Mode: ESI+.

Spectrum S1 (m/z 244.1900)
> 30 %	111.0441 [C6H7O2+], 187.0965, 226.1803 [C13H24NO2+ (H2O lost)]
5–30 %	81.0701 [C6H9+], 83.0493 [C5H7O+], 83.0857 [C6H11+], 95.0855 [C7H11+], 97.1012 [C7H13+], 101.0597 [C5H9O2+], 107.0855 [C8H11+], 121.1012 [C9H13+], 129.0546 [C6H9O3+], 147.0652, 163.1482 [C12H19+ (CH7NO3 lost)], 180.1747 [C12H22N+ (CH2O2 + H2O lost)], 181.1588 [C12H21O+ (CH5NO2 lost)], 198.1850 [C12H24NO+ (CH2O2 lost)], 227.1837
Call: Likely formula C13H25NO3 ([M+H]+, ion C13H26NO3+). (p = 0.99). RT 7.4 min.

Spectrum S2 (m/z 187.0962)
> 30 %	83.0493 [C5H7O+], 101.0598 [C5H9O2+ (C4H6O2 lost)], 111.0441 [C6H7O2+ (C3H8O2 lost)], 129.0546 [C6H9O3+ (C3H6O lost)], 187.0967 [C9H15O4+ (precursor)]
5–30 %	85.0285 [C4H5O2+], 88.0217, 95.0854 [C7H11+ (C2H4O4 lost)], 109.1011 [C8H13+ (CH2O4 lost)], 112.0475, 127.0752 [C7H11O2+ (C2H4O2 lost)], 130.0583, 141.0909 [C8H13O2+ (CH2O2 lost)], 147.0653 [C6H11O4+ (C3H4 lost)], 159.0807, 169.0864 [C9H13O3+ (H2O lost)]
≤ 5 %	163.9407, 181.9505
Call: The ion is C9H15O4+. (p = 0.99). RT 7.4 min.

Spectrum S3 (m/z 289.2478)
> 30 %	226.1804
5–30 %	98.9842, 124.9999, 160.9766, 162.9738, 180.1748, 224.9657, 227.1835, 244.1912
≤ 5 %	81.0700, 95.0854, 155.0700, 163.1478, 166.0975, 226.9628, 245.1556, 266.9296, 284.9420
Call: No confident match or formula. RT 7.4 min.

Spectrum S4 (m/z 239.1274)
> 30 %	105.0335 [C7H5O+], 163.0754 [C10H11O2+ (C3H8O2 lost)]
5–30 %	106.0368, 164.0788
≤ 5 %	95.0491, 117.0909, 123.0440
Call: Likely formula C13H18O4 ([M+H]+, ion C13H19O4+). Likely class: Benzene and substituted derivatives. (p = 0.97). RT 7.5 min.

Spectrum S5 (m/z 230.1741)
> 30 %	135.1167 [C10H15+ (C2H9NO3 lost)], 198.1488 [C11H20NO2+ (CH4O lost)]
5–30 %	93.0688 [C7H9+], 97.0648 [C6H9O+], 107.0855 [C8H11+], 152.1434 [C10H18N+ (C2H6O3 lost)], 153.1274 [C10H17O+ (C2H7NO2 lost)], 163.1118 [C11H15O+ (CH9NO2 lost)], 170.1540 [C10H20NO+ (C2H4O2 lost)], 199.1519
≤ 5 %	81.0689 [C6H9+], 95.0844, 111.0804, 121.1010 [C9H13+], 136.1202, 145.1015 [C11H13+ (CH11NO3 lost)], 153.1461, 180.1381 [C11H18NO+ (CH6O2 lost)]
Call: Likely formula C12H23NO3 ([M+H]+, ion C12H24NO3+). Likely class: Fatty Acyls. (p = 0.99). RT 7.5 min.

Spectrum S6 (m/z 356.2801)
> 30 %	356.2810 [C20H38NO4+ (precursor)]
5–30 %	81.0701 [C6H9+], 84.0808 [C5H10N+], 90.9768, 123.1168 [C9H15+], 140.1434 [C9H18N+], 220.9347
≤ 5 %	95.0858 [C7H11+], 121.1015 [C9H13+], 124.1207, 133.1016 [C10H13+], 151.0760, 165.0910, 173.1322 [C13H17+], 217.1434 [C11H21O4+], 275.1648, 288.9214, 325.1277
Call: Likely formula C20H37NO4 ([M+H]+, ion C20H38NO4+). Likely class: Fatty Acyls. (p = 0.94). RT 7.6 min.
Possible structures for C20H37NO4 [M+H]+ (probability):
COC(=O)CCCCCCCCC(=O)OC1CC(C)(C)NC(C)(C)C1 (in silico) 0.20
something else 0.80

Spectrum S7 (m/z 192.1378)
> 30 %	119.0491 [C8H7O+ (C4H11N lost)], 192.1382 [C12H18NO+ (precursor)]
5–30 %	100.0756 [C5H10NO+ (C7H8 lost)], 120.0524
≤ 5 %	91.0542, 109.0647, 128.0193, 133.0649, 137.0709
Call: The ion is C12H18NO+. Likely class: Benzene and substituted derivatives. (p = 1.00). RT 7.6 min.

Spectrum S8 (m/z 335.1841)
> 30 %	317.1750 [C19H25O4+ (H2O lost)], 335.1836 [C19H27O5+ (precursor)]
5–30 %	107.0857 [C8H11+], 119.0856 [C9H11+], 121.0649 [C8H9O+], 121.1013 [C9H13+], 143.1178, 145.1011 [C11H13+], 159.1171 [C12H15+], 173.0959 [C12H13O+], 187.1111 [C13H15O+], 197.1333 [C15H17+], 201.1269 [C14H17O+], 229.1216 [C15H17O2+], 243.1370 [C16H19O2+ (C3H8O3 lost)], 257.1542 [C17H21O2+ (C2H6O3 lost)], 271.1683 [C18H23O2+ (CH2O2 + H2O lost)], 295.0696
Call: The ion is C19H27O5+. (p = 0.96). RT 7.6 min.

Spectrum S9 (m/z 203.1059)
> 30 %	185.0961 [C13H13O+ (H2O lost)], 203.1065 [C13H15O2+ (precursor)]
5–30 %	139.9820, 161.0959 [C11H13O+ (C2H2O lost)], 186.0993
≤ 5 %	91.0541 [C7H7+], 142.0775, 143.0860, 156.9812, 157.0228, 157.1011 [C12H13+ (CH2O2 lost)], 163.0753 [C10H11O2+ (C3H4 lost)], 175.1118, 185.0177
Call: The ion is C13H15O2+. (p = 0.99). RT 7.6 min.

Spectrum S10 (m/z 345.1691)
> 30 %	345.1680 [C20H25O5+ (precursor)]
5–30 %	83.0494 [C5H7O+], 91.0542 [C7H7+], 107.0856 [C8H11+], 123.0802 [C8H11O+], 145.1009 [C11H13+], 149.0962 [C10H13O+], 165.0911 [C10H13O2+], 183.1167 [C14H15+], 184.1327, 213.1270 [C15H17O+], 267.1382 [C18H19O2+ (C2H6O3 lost)], 281.1526 [C19H21O2+ (CH2O2 + H2O lost)], 299.1638 [C19H23O3+ (CH2O2 lost)], 305.1354, 327.1582 [C20H23O4+ (H2O lost)], 328.1939, 329.1391 [C19H21O5+ (CH4 lost)]
Call: The ion is C20H25O5+. (p = 0.98). RT 7.6 min.

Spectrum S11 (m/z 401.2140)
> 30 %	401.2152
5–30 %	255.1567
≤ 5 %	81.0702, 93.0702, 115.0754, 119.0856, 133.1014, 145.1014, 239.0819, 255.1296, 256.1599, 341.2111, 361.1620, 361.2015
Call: Unknown. RT 7.6 min.

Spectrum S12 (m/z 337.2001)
> 30 %	151.0753 [C9H11O2+], 235.1326 [C14H19O3+], 337.2004 [C19H29O5+ (precursor)]
5–30 %	81.0702 [C6H9+], 97.0286 [C5H5O2+], 119.0859 [C9H11+], 133.1011 [C10H13+], 145.1011 [C11H13+], 161.0961 [C11H13O+], 171.1172 [C13H15+], 173.1324 [C13H17+], 189.1273 [C13H17O+], 231.1378 [C15H19O2+], 245.1557, 259.1326 [C16H19O3+ (C3H10O2 lost)], 303.1584 [C18H23O4+ (CH6O lost)], 315.1163, 321.1687 [C18H25O5+ (CH4 lost)]
Call: Likely formula C19H28O5 ([M+H]+, ion C19H29O5+). (p = 0.90). RT 7.7 min.

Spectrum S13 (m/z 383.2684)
> 30 %	192.1383 [C12H18NO+]
5–30 %	119.0492 [C8H7O+], 193.1418
≤ 5 %	120.0526
Call: The ion is C24H35N2O2+. Likely class: Benzene and substituted derivatives. (p = 1.00). RT 7.7 min.

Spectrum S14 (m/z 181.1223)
> 30 %	181.1223 [C11H17O2+ (precursor)]
5–30 %	81.0702 [C6H9+], 93.0700 [C7H9+ (C4H8O2 lost)], 95.0855 [C7H11+ (C4H6O2 lost)], 107.0855 [C8H11+ (C3H6O2 lost)], 121.0650 [C8H9O+ (C3H8O lost)], 121.1012 [C9H13+ (C2H4O2 lost)], 123.0803 [C8H11O+ (C3H6O lost)], 135.1169 [C10H15+ (CH2O2 lost)], 138.0436, 139.0753 [C8H11O2+ (C3H6 lost)], 140.0683, 145.1012 [C11H13+ (2 H2O lost)], 147.9760, 149.0958 [C10H13O+ (CH4O lost)], 156.9814, 163.1118 [C11H15O+ (H2O lost)], 173.0123
Call: The ion is C11H17O2+. (p = 1.00). RT 7.7 min.

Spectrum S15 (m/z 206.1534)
> 30 %	105.0699 [C8H9+], 122.0964 [C8H12N+ (C5H8O lost)]
5–30 %	85.0650 [C5H9O+], 106.0733, 123.0999, 165.1137, 206.1542 [C13H20NO+ (precursor)]
≤ 5 %	119.0857, 121.0650, 121.1011, 147.0806 [C10H11O+ (C3H9N lost)], 147.1169, 148.0868, 149.0964, 161.1327, 165.1276, 189.0908, 189.1276
Call: Likely formula C13H19NO ([M+H]+, ion C13H20NO+). Likely class: Fatty Acyls. (p = 0.96). RT 7.8 min.
Possible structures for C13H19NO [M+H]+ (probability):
N-(2-phenylethyl)pentanamide, CCCCC(=O)NCCc1ccccc1 0.19
3-methyl-n-(2-phenylethyl)butanamide, CC(C)CC(=O)NCCc1ccccc1 0.19
2-Methylbutyric acid 2-phenylethylamide, CCC(C)C(=O)NCCc1ccccc1 0.03
something else 0.59

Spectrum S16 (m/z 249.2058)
> 30 %	117.0910 [C6H13O2+]
5–30 %	81.0702 [C6H9+], 95.0492 [C6H7O+], 99.0805 [C6H11O+], 101.0961 [C6H13O+], 107.0855 [C8H11+], 115.0754 [C6H11O2+], 115.1118 [C7H15O+], 118.0944, 121.1012 [C9H13+], 122.1090, 173.1537 [C10H21O2+ (C3H8O2 lost)], 175.1121, 175.1329 [C9H19O3+ (C4H10O lost)], 189.0911, 209.1308, 226.9548, 231.1390
Call: Likely formula C13H28O4 ([M+H]+, ion C13H29O4+). Likely class: Organooxygen compounds. (p = 0.95). RT 7.8 min.

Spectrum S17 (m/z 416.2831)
> 30 %	126.0220 [C2H8NO3S+]
5–30 %	81.0701 [C6H9+], 83.0858 [C6H11+], 95.0857 [C7H11+], 97.1013 [C7H13+], 107.0856 [C8H11+], 109.1013 [C8H13+], 121.1012 [C9H13+], 123.1169 [C9H15+], 291.2682 [C20H35O+], 416.2837 [C22H42NO4S+ (precursor)]
≤ 5 %	105.0698, 108.0114, 111.1169, 135.1169 [C10H15+], 137.1326 [C10H17+], 149.0966, 273.2581 [C20H33+]
Call: Likely formula C22H41NO4S ([M+H]+, ion C22H42NO4S+). Likely class: Fatty Acyls. (p = 0.78). RT 7.9 min.

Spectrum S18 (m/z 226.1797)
> 30 %	90.9767, 100.1121, 149.0962 [C10H13O+ (C3H11NO lost)], 195.1016
5–30 %	84.9600, 121.1012 [C9H13+], 162.0077, 173.1327 [C13H17+ (2 H2O + NH3 lost)], 177.0912, 191.1431 [C13H19O+ (H2O + NH3 lost)], 209.1677
≤ 5 %	81.0702, 93.0701, 95.0855 [C7H11+], 107.0854 [C8H11+], 109.1011, 133.1011, 143.9970
Call: The ion is C13H24NO2+. (p = 0.92). RT 7.9 min.

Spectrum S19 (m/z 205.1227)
> 30 %	119.0856 [C9H11+ (C4H6O2 lost)], 205.1225 [C13H17O2+ (precursor)]
5–30 %	87.0442 [C4H7O2+], 88.0217, 91.0544 [C7H7+], 116.0530, 120.0889, 145.1012 [C11H13+ (C2H4O2 lost)], 147.0806 [C10H11O+ (C3H6O lost)], 149.0232, 153.0854, 159.1168 [C12H15+ (CH2O2 lost)]
≤ 5 %	85.0285 [C4H5O2+], 105.0700 [C8H9+], 131.0857 [C10H11+ (C3H6O2 lost)], 163.1112 [C11H15O+ (C2H2O lost)], 163.9842, 187.1118
Call: The ion is C13H17O2+. (p = 1.00). RT 7.9 min.

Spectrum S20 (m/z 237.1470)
> 30 %	237.1479 [C14H21O3+ (precursor)]
5–30 %	81.0702 [C6H9+], 105.0338 [C7H5O+], 107.0856 [C8H11+], 109.1017 [C8H13+], 115.0757 [C6H11O2+], 131.0858 [C10H11+], 133.1015 [C10H13+], 163.0755 [C10H11O2+ (C4H10O lost)], 164.1077, 173.1333 [C13H17+ (CH2O2 + H2O lost)], 177.0906 [C11H13O2+ (C3H8O lost)], 177.1279 [C12H17O+ (C2H4O2 lost)], 191.1073 [C12H15O2+ (C2H6O lost)], 191.1439 [C13H19O+ (CH2O2 lost)], 195.1018 [C11H15O3+ (C3H6 lost)], 213.9236, 219.1377 [C14H19O2+ (H2O lost)]
Call: The ion is C14H21O3+. (p = 1.00). RT 7.9 min.

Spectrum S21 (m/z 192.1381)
> 30 %	119.0492 [C8H7O+ (C4H11N lost)], 192.1382 [C12H18NO+ (precursor)]
5–30 %	100.0757 [C5H10NO+ (C7H8 lost)], 120.0525
≤ 5 %	91.0543, 109.0649
Call: The ion is C12H18NO+. Likely class: Benzene and substituted derivatives. (p = 1.00). RT 7.9 min.

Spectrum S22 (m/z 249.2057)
> 30 %	115.1118 [C7H15O+], 117.0908 [C6H13O2+], 173.1541 [C10H21O2+ (C3H8O2 lost)], 189.0907, 189.1275, 231.1389
5–30 %	95.0854 [C7H11+], 105.0699 [C8H9+], 107.0854 [C8H11+], 111.0438, 119.0856 [C9H11+], 121.1010 [C9H13+], 133.1010 [C10H13+], 157.1017, 187.1484, 203.1067, 208.9433, 226.9548
Call: Likely formula C13H28O4 ([M+H]+, ion C13H29O4+). Likely class: Organooxygen compounds. (p = 0.94). RT 8.2 min.

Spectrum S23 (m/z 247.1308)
> 30 %	124.0870, 247.1310 [C13H20NaO3+ (precursor)]
5–30 %	125.0904, 229.1221
≤ 5 %	105.0701, 107.0855, 109.0650, 131.0854 [C10H11+], 145.1016, 148.0869, 149.0962, 159.1173, 165.1138, 173.1326, 187.1125, 201.1273
Call: The ion is C13H20NaO3+. This ion alone may not settle the call. (p = 0.93). RT 8.4 min.

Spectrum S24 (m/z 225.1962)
> 30 %	100.1121 [C6H14N+ (piece *NC1CCCCC1)], 225.1962 [C13H25N2O+ (precursor)]
5–30 %	83.0857 [C6H11+ (piece *C1CCCCC1)], 143.1179 [C7H15N2O+ (piece *NC(=O)NC1CCCCC1)]
≤ 5 %	101.1154
Call: Best structure, with high confidence: Dicyclohexylurea, O=C(NC1CCCCC1)NC1CCCCC1 (C13H24N2O, [M+H]+). Likely class: Organic carbonic acids and derivatives. (p = 0.98). RT 8.5 min.
Possible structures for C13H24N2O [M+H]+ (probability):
Dicyclohexylurea, O=C(NC1CCCCC1)NC1CCCCC1 0.98
something else 0.02

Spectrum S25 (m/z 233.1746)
> 30 %	171.1380 [C10H19O2+ (C2H6O2 lost)]
5–30 %	99.1168 [C7H15+], 172.1414
≤ 5 %	101.0595
Call: Likely formula C12H24O4 ([M+H]+, ion C12H25O4+). Likely class: Fatty Acyls. (p = 0.99). RT 8.5 min.
Possible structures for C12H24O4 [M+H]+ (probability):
2-(2-hydroxyethoxy)ethyl octanoate, CCCCCCCC(=O)OCCOCCO 0.25
2-(2-hydroxyethoxy)ethyl 2-ethylhexanoate, CCCCC(CC)C(=O)OCCOCCO 0.10
CCCC(CCC)C(=O)OCCOCCO (in silico) 0.04
something else 0.61

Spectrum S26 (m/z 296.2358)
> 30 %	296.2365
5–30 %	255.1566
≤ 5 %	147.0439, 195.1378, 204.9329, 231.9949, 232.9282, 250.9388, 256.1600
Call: Unassigned. RT 8.5 min.

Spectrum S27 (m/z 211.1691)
> 30 %	137.0961 [C9H13O+ (C4H10O lost)]
5–30 %	88.9527, 95.0856 [C7H11+], 97.0649 [C6H9O+], 109.1012 [C8H13+], 123.0804 [C8H11O+ (C5H12O lost)], 138.0995, 211.1696 [C13H23O2+ (precursor)]
≤ 5 %	95.0491 [C6H7O+], 97.1011, 107.0854, 109.0648 [C7H9O+], 110.1045, 113.0595, 115.1116, 119.0857, 155.1067, 193.1582
Call: Likely formula C13H22O2 ([M+H]+, ion C13H23O2+). (p = 0.90). RT 8.5 min.

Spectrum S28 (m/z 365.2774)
> 30 %	126.0526 [C4H9NNaO2+], 240.2321 [C15H30NO+], 262.2140 [C15H29NNaO+], 307.2714 [C17H36N2NaO+ (C2H2O2 lost)], 365.2777 [C19H38N2NaO3+ (precursor)]
5–30 %	241.2361, 263.2175, 308.2751
≤ 5 %	127.0561
Call: [M+Na]+ of C19H38N2O3: Lauramidopropyl betaine, CCCCCCCCCCCC(=O)NCCC[N+](C)(C)CC(=O)[O-], or an isomer much like it. (p = 0.93). RT 8.5 min.
Possible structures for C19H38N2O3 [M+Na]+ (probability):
Lauramidopropyl betaine, CCCCCCCCCCCC(=O)NCCC[N+](C)(C)CC(=O)[O-] 0.93
something else 0.07

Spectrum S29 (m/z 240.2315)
> 30 %	240.2322 [C15H30NO+ (precursor)]
5–30 %	95.0855 [C7H11+]
≤ 5 %	81.0700 [C6H9+], 83.0856 [C6H11+], 85.1013 [C6H13+], 107.0853 [C8H11+], 109.1013 [C8H13+], 121.1015 [C9H13+], 123.0805 [C8H11O+], 123.1169 [C9H15+], 135.1168, 163.1116, 177.1638 [C13H21+ (C2H9NO lost)], 183.1744 [C12H23O+ (C3H7N lost)], 205.1586, 222.0407, 223.1328, 223.1691
Call: The ion is C15H30NO+. (p = 0.99). RT 8.5 min.

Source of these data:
Source given for the study: environmental samples
Mass spectrometer: Q Exactive
Preparation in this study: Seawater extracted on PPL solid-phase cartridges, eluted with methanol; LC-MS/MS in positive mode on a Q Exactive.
Sample: method: positive mode; extract: PPL solid-phase extraction; material: seawater dissolved organic matter
Project: Marine DOM Hawaii K-Bay Survey
MassIVE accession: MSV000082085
